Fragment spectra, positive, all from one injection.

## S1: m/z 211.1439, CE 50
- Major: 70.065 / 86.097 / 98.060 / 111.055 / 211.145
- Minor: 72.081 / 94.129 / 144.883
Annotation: The ion is C11H19N2O2+. RT 18.9 min.
Assigned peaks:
- 70.065: C4H8N+
- 72.081: C4H10N+
- 86.097: C5H12N+
- 98.060: C5H8NO+
- 111.055: C5H7N2O+
- 211.145: C11H19N2O2+ (precursor)

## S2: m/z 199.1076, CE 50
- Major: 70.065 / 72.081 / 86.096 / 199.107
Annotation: The ion is C9H15N2O3+. RT 18.9 min.
Assigned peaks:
- 70.065: C4H8N+
- 72.081: C4H10N+
- 86.096: C5H12N+
- 199.107: C9H15N2O3+ (precursor)

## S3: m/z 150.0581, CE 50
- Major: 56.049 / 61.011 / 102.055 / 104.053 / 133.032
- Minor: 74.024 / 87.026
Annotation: Level 2: Methionine | C5H11NO2S | [M+H]+ | CSCCC(N)C(=O)O. RT 18.9 min.
Assigned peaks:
- 56.049: C3H6N+ loss of C2H6O2S
- 61.011: C2H5S+ loss of C3H7NO2
- 74.024: C2H4NO2+ loss of C3H8S
- 87.026: C4H7S+ loss of CH5NO2
- 102.055: C4H8NO2+ loss of CH4S
- 104.053: C4H10NS+ loss of CH2O2
- 133.032: C5H9O2S+ loss of NH3

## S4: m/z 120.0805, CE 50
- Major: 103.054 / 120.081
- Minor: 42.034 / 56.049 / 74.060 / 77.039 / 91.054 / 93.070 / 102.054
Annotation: The ion is C8H10N+. May be an in-source fragment. RT 18.9 min.
Assigned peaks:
- 42.034: C2H4N+ loss of C6H6
- 56.049: C3H6N+ loss of C5H4
- 77.039: C6H5+ loss of C2H5N
- 91.054: C7H7+ loss of CH3N
- 93.070: C7H9+ loss of HCN
- 103.054: C8H7+ loss of NH3
- 120.081: C8H10N+ (precursor)

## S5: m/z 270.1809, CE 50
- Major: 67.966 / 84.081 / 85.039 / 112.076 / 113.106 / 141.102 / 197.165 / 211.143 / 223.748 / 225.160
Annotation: The ion is C13H24N3O3+. RT 18.9 min.
Assigned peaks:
- 84.081: C5H10N+
- 85.039: C3H5N2O+
- 112.076: C6H10NO+
- 141.102: C7H13N2O+
- 197.165: C11H21N2O+ loss of C2H3NO2
- 211.143: C11H19N2O2+ loss of C2H5NO
- 225.160: C12H21N2O2+ loss of CH3NO

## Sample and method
Organism: Escherichia coli
MS platform: Thermo Orbitrap Exploris 240
Run details: material: culture supernatant; time: 0 h; dose: 4x MIC; strain: clinical isolate
Study: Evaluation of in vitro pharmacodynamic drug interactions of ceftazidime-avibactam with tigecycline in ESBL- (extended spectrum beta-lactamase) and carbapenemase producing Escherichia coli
